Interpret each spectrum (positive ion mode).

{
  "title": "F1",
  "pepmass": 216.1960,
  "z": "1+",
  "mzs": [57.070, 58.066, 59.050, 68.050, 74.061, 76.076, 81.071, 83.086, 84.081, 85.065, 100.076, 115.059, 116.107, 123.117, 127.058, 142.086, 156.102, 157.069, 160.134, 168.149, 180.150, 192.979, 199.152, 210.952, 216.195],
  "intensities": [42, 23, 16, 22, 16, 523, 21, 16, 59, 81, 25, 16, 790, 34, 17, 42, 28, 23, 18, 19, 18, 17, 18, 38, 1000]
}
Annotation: Main product ions: 123.117 C9H15+, 116.107 C6H14NO+, 85.065 C5H9O+, 84.081 C5H10N+, 76.076 C3H10NO+, 57.070 C4H9+. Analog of 4-Hydroxy-1-(2-hydroxyethyl)-2,2,6,6-tetramethylpiperidine (CC1(C)CC(O)CC(C)(C)N1CCO); mass difference +14.0157, +CH2. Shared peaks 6, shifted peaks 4. That gives C12H25NO2 ([M+H]+). The link is tentative. Elutes at 0.9 min.

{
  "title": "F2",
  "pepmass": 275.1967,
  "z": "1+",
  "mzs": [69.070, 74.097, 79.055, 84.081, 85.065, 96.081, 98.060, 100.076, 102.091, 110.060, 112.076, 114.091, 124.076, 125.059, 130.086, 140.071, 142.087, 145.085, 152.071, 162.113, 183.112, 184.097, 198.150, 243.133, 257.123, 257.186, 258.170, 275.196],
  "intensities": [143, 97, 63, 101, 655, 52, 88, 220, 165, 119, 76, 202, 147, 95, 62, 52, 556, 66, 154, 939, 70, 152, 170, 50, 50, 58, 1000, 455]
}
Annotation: The ion is C13H27N2O4+. Elutes at 1.3 min.

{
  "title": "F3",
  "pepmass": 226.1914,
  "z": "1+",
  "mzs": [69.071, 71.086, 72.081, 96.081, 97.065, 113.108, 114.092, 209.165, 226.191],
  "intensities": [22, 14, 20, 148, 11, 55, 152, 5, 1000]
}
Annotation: Fragments: 114.092 C6H12NO+, 113.108 C6H13N2+, 96.081 C6H10N+, 72.081 C4H10N+, 71.086 C5H11+, 69.071 C5H9+. C12H24N3O+; most likely C12H23N3O as [M+H]+. No structure assigned. Elutes at 1.4 min.

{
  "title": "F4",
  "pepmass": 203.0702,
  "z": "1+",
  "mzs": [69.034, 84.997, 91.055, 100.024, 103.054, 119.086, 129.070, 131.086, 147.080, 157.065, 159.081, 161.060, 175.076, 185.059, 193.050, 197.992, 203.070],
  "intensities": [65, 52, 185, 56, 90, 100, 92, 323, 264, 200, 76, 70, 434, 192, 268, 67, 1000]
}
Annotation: The ion is C12H11O3+. Elutes at 0.3 min.

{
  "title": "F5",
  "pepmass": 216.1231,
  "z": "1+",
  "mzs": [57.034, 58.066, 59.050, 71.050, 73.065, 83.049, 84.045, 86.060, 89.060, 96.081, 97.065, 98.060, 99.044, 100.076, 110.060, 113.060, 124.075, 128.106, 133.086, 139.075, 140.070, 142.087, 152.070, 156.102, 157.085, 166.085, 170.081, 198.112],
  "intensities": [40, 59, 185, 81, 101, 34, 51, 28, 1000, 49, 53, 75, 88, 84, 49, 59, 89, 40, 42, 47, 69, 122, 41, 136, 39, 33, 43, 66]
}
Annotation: Peaks explained: 156.102 C8H14NO2+, 89.060 C4H9O2+, 59.050 C3H7O+. C10H18NO4+; most likely C10H17NO4 as [M+H]+. No structure assigned. Elutes at 1.5 min.

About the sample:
Source given for the study: environmental samples
Mass spectrometer: Q Exactive
Study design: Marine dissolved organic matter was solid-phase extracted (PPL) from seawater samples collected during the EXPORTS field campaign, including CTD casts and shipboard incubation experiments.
Setting: CTD cast seawater
Method: LC-MS/MS positive mode, Q Exactive
Material: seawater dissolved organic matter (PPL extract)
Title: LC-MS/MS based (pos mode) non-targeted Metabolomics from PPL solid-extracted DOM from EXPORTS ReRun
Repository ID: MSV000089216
